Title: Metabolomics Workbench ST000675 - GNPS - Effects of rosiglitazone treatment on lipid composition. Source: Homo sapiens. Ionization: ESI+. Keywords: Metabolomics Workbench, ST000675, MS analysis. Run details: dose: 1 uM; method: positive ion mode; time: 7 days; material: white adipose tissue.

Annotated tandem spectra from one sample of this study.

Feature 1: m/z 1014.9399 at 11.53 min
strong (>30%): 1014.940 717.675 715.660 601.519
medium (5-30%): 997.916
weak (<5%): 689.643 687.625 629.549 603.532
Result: Level 3: TG 62:3 | C65H120O6 | [M+NH4]+.
Fragment ions: m/z 601.519 C39H69O4+; m/z 603.532 C39H71O4+; m/z 629.549 C41H73O4+; m/z 687.625 C45H83O4+; m/z 689.643 C45H85O4+; m/z 715.660 C47H87O4+; m/z 717.675 C47H89O4+; m/z 997.916 C65H121O6+; m/z 1014.940 C65H124NO6+ precursor

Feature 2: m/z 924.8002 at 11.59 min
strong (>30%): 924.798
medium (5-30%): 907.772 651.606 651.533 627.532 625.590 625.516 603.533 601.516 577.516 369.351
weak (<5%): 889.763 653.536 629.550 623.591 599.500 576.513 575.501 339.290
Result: triacylglycerol; TG 56:6; C59H102O6; [M+NH4]+.
Fragment ions: m/z 339.290 C21H39O3+; m/z 369.351 C27H45+; m/z 575.501 C37H67O4+; m/z 576.513 C40H66NO+; m/z 577.516 C37H69O4+; m/z 599.500 C39H67O4+; m/z 601.516 C39H69O4+; m/z 603.533 C39H71O4+; m/z 625.516 C41H69O4+; m/z 625.590 C43H77O2+; m/z 627.532 C41H71O4+; m/z 651.533 C43H71O4+; m/z 651.606 C45H79O2+; m/z 889.763 C59H101O5+; m/z 907.772 C59H103O6+; m/z 924.798 C59H106NO6+ precursor

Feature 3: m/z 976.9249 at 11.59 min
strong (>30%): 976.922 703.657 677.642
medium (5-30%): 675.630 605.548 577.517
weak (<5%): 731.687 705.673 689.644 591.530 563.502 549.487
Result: Lipid: TG 59:1 (C62H118O6, [M+NH4]+).
Fragment ions: m/z 549.487 C35H65O4+; m/z 577.517 C37H69O4+; m/z 605.548 C39H73O4+; m/z 675.630 C44H83O4+; m/z 677.642 C44H85O4+; m/z 689.644 C45H85O4+; m/z 703.657 C46H87O4+; m/z 976.922 C62H122NO6+ precursor

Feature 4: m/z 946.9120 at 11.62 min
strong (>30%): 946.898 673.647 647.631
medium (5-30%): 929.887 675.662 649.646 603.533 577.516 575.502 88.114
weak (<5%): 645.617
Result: The ion is C61H120NO5+. Class: Glycerolipids.
Fragment ions: m/z 577.516 C37H69O4+; m/z 647.631 C43H83O3+; m/z 649.646 C43H85O3+; m/z 673.647 C45H85O3+; m/z 675.662 C45H87O3+; m/z 929.887 C61H117O5+

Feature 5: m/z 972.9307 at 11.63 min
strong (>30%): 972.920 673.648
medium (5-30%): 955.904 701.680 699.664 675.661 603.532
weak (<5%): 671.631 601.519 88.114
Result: Formula C63H118O5 ([M+NH4]+), rings plus double bonds: 5. No structure assigned.
Fragment ions: m/z 603.532 C39H71O4+; m/z 671.631 C45H83O3+; m/z 673.648 C45H85O3+; m/z 675.661 C45H87O3+; m/z 699.664 C47H87O3+; m/z 701.680 C47H89O3+; m/z 955.904 C63H119O5+

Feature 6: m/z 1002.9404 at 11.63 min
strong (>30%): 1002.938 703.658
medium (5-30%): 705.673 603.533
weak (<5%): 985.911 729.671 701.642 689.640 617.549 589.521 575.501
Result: Lipid: TG 61:2 (C64H120O6, [M+NH4]+).
Fragment ions: m/z 575.501 C37H67O4+; m/z 603.533 C39H71O4+; m/z 701.642 C46H85O4+; m/z 703.658 C46H87O4+; m/z 705.673 C46H89O4+; m/z 729.671 C48H89O4+; m/z 1002.938 C64H124NO6+ precursor

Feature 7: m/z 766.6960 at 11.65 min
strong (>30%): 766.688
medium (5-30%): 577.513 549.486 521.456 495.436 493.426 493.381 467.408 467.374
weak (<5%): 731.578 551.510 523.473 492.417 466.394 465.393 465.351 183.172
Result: Likely formula C47H88O6 ([M+NH4]+, ion C47H92NO6+). Class: Glycerolipids.
Fragment ions: m/z 467.374 C28H51O5+; m/z 467.408 C29H55O4+; m/z 493.426 C31H57O4+; m/z 521.456 C33H61O4+; m/z 523.473 C33H63O4+; m/z 549.486 C35H65O4+; m/z 766.688 C47H92NO6+ precursor

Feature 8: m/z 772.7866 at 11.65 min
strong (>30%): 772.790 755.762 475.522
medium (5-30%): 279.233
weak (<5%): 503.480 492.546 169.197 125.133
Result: Unassigned.

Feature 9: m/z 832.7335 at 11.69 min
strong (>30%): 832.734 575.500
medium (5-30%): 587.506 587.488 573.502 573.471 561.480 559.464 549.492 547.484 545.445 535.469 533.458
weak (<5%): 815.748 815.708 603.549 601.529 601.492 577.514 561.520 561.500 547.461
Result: The ion is C52H98NO6+. Class: Glycerolipids.
Fragment ions: m/z 533.458 C34H61O4+; m/z 535.469 C34H63O4+; m/z 549.492 C35H65O4+; m/z 575.500 C37H67O4+; m/z 587.506 C38H67O4+; m/z 815.708 C52H95O6+; m/z 832.734 C52H98NO6+ precursor

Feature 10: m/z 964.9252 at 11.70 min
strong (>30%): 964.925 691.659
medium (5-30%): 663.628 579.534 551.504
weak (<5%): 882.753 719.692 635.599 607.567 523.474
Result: Level 3: TG 58:0 | C61H118O6 | [M+NH4]+.
Fragment ions: m/z 551.504 C35H67O4+; m/z 579.534 C37H71O4+; m/z 607.567 C39H75O4+; m/z 635.599 C41H79O4+; m/z 663.628 C43H83O4+; m/z 691.659 C45H87O4+; m/z 719.692 C47H91O4+; m/z 964.925 C61H122NO6+ precursor

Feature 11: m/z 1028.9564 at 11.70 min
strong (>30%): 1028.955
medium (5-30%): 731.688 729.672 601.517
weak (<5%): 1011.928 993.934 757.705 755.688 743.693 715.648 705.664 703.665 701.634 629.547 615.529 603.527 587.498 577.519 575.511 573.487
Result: Likely formula C66H122O6 ([M+NH4]+, ion C66H126NO6+). Class: Glycerolipids.
Fragment ions: m/z 573.487 C37H65O4+; m/z 577.519 C37H69O4+; m/z 601.517 C39H69O4+; m/z 629.547 C41H73O4+; m/z 703.665 C46H87O4+; m/z 729.672 C48H89O4+; m/z 731.688 C48H91O4+; m/z 755.688 C50H91O4+; m/z 757.705 C50H93O4+; m/z 1011.928 C66H123O6+; m/z 1028.955 C66H126NO6+ precursor

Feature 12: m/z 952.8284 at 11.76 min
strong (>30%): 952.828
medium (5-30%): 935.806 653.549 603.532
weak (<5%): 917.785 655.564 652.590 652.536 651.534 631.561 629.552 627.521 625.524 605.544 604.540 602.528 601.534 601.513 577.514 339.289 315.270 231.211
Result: triacylglycerol; TG 58:6; C61H106O6; [M+NH4]+.
Fragment ions: m/z 231.211 C17H27+; m/z 315.270 C22H35O+; m/z 339.289 C21H39O3+; m/z 603.532 C39H71O4+; m/z 625.524 C41H69O4+; m/z 629.552 C41H73O4+; m/z 651.534 C43H71O4+; m/z 652.590 C40H78NO5+; m/z 653.549 C43H73O4+; m/z 655.564 C43H75O4+; m/z 935.806 C61H107O6+; m/z 952.828 C61H110NO6+ precursor

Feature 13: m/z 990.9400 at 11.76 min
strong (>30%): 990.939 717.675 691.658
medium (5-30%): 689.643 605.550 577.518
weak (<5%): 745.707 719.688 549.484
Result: triacylglycerol; TG 60:1; C63H120O6; [M+NH4]+.
Fragment ions: m/z 549.484 C35H65O4+; m/z 577.518 C37H69O4+; m/z 605.550 C39H73O4+; m/z 689.643 C45H85O4+; m/z 691.658 C45H87O4+; m/z 717.675 C47H89O4+; m/z 719.688 C47H91O4+; m/z 745.707 C49H93O4+; m/z 990.939 C63H124NO6+ precursor

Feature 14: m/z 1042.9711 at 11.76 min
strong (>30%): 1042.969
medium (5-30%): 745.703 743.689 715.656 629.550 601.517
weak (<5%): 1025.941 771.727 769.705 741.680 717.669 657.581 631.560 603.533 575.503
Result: The ion is C67H128NO6+. Class: Glycerolipids.
Fragment ions: m/z 575.503 C37H67O4+; m/z 601.517 C39H69O4+; m/z 603.533 C39H71O4+; m/z 629.550 C41H73O4+; m/z 657.581 C43H77O4+; m/z 715.656 C47H87O4+; m/z 743.689 C49H91O4+; m/z 745.703 C49H93O4+; m/z 769.705 C51H93O4+; m/z 1025.941 C67H125O6+; m/z 1042.969 C67H128NO6+ precursor

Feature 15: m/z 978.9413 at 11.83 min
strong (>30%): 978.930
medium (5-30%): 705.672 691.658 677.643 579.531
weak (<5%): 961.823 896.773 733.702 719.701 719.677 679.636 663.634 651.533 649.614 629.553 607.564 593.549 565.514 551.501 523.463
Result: Level 3: TG 59:0 | C62H120O6 | [M+NH4]+.
Fragment ions: m/z 551.501 C35H67O4+; m/z 593.549 C38H73O4+; m/z 607.564 C39H75O4+; m/z 649.614 C42H81O4+; m/z 677.643 C44H85O4+; m/z 691.658 C45H87O4+; m/z 705.672 C46H89O4+; m/z 733.702 C48H93O4+

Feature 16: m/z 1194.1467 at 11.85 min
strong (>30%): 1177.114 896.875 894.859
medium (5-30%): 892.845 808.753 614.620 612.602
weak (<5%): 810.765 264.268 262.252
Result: Unknown.

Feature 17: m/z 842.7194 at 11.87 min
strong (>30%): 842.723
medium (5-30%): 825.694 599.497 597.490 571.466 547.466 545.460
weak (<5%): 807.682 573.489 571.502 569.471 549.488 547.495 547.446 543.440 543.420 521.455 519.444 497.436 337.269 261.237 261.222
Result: The ion is C53H96NO6+. Class: Glycerolipids.
Fragment ions: m/z 261.222 C18H29O+; m/z 497.436 C34H57O2+; m/z 519.444 C33H59O4+; m/z 521.455 C33H61O4+; m/z 543.440 C35H59O4+; m/z 545.460 C35H61O4+; m/z 547.495 C32H67O6+; m/z 549.488 C35H65O4+; m/z 573.489 C37H65O4+; m/z 597.490 C39H65O4+; m/z 807.682 C53H91O5+; m/z 825.694 C53H93O6+; m/z 842.723 C53H96NO6+ precursor

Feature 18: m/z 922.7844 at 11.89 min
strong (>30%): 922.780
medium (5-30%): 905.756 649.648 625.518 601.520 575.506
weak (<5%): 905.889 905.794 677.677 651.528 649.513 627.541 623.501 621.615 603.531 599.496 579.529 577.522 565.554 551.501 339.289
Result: Lipid: TG 56:7 (C59H100O6, [M+NH4]+).
Fragment ions: m/z 551.501 C35H67O4+; m/z 575.506 C37H67O4+; m/z 577.522 C37H69O4+; m/z 601.520 C39H69O4+; m/z 603.531 C39H71O4+; m/z 621.615 C41H81O3+; m/z 623.501 C41H67O4+; m/z 625.518 C41H69O4+; m/z 649.648 C43H85O3+; m/z 905.756 C59H101O6+; m/z 922.780 C59H104NO6+ precursor

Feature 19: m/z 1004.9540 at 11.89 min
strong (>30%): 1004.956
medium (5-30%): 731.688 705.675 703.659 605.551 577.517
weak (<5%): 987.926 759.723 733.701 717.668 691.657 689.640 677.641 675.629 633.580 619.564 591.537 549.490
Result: triacylglycerol; TG 61:1; C64H122O6; [M+NH4]+.
Fragment ions: m/z 577.517 C37H69O4+; m/z 591.537 C38H71O4+; m/z 605.551 C39H73O4+; m/z 619.564 C40H75O4+; m/z 633.580 C41H77O4+; m/z 675.629 C44H83O4+; m/z 677.641 C44H85O4+; m/z 689.640 C45H85O4+; m/z 691.657 C45H87O4+; m/z 703.659 C46H87O4+; m/z 705.675 C46H89O4+; m/z 731.688 C48H91O4+; m/z 759.723 C50H95O4+; m/z 1004.956 C64H126NO6+ precursor

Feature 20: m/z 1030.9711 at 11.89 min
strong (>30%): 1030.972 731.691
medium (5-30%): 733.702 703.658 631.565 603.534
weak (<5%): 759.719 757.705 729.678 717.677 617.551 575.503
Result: Tentative composition C66H128NO6+.
Fragment ions: m/z 575.503 C37H67O4+; m/z 603.534 C39H71O4+; m/z 617.551 C40H73O4+; m/z 631.565 C41H75O4+; m/z 703.658 C46H87O4+; m/z 717.677 C47H89O4+; m/z 731.691 C48H91O4+; m/z 733.702 C48H93O4+; m/z 757.705 C50H93O4+; m/z 759.719 C50H95O4+; m/z 1030.972 C66H128NO6+ precursor

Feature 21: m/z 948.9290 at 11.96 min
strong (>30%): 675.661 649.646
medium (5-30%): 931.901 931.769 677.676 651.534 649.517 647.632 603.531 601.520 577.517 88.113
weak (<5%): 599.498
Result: The ion is C61H122NO5+. Class: Glycerolipids.
Fragment ions: m/z 647.632 C43H83O3+; m/z 649.646 C43H85O3+; m/z 675.661 C45H87O3+; m/z 677.676 C45H89O3+; m/z 931.901 C61H119O5+

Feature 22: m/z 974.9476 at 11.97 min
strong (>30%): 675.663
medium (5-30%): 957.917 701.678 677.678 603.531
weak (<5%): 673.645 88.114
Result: Tentative composition C63H124NO5+.
Fragment ions: m/z 673.645 C45H85O3+; m/z 675.663 C45H87O3+; m/z 677.678 C45H89O3+; m/z 701.678 C47H89O3+; m/z 957.917 C63H121O5+

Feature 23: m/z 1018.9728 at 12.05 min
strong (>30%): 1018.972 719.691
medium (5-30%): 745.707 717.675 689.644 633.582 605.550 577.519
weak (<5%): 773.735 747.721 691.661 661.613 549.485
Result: Lipid: TG 62:1 (C65H124O6, [M+NH4]+).
Fragment ions: m/z 577.519 C37H69O4+; m/z 605.550 C39H73O4+; m/z 633.582 C41H77O4+; m/z 689.644 C45H85O4+; m/z 691.661 C45H87O4+; m/z 717.675 C47H89O4+; m/z 719.691 C47H91O4+; m/z 745.707 C49H93O4+; m/z 773.735 C51H97O4+; m/z 1018.972 C65H128NO6+ precursor

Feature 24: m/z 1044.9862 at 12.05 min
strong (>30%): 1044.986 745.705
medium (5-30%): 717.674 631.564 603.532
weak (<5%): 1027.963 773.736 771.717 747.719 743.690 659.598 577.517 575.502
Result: Tentative composition C67H130NO6+.
Fragment ions: m/z 575.502 C37H67O4+; m/z 577.517 C37H69O4+; m/z 603.532 C39H71O4+; m/z 631.564 C41H75O4+; m/z 659.598 C43H79O4+; m/z 717.674 C47H89O4+; m/z 745.705 C49H93O4+; m/z 747.719 C49H95O4+; m/z 1044.986 C67H130NO6+ precursor

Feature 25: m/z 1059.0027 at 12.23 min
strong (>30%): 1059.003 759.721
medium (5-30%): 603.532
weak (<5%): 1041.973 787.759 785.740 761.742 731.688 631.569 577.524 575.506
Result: Tentative composition C68H132NO6+.
Fragment ions: m/z 603.532 C39H71O4+; m/z 631.569 C41H75O4+; m/z 731.688 C48H91O4+; m/z 759.721 C50H95O4+; m/z 761.742 C50H97O4+; m/z 785.740 C52H97O4+; m/z 1059.003 C68H132NO6+ precursor
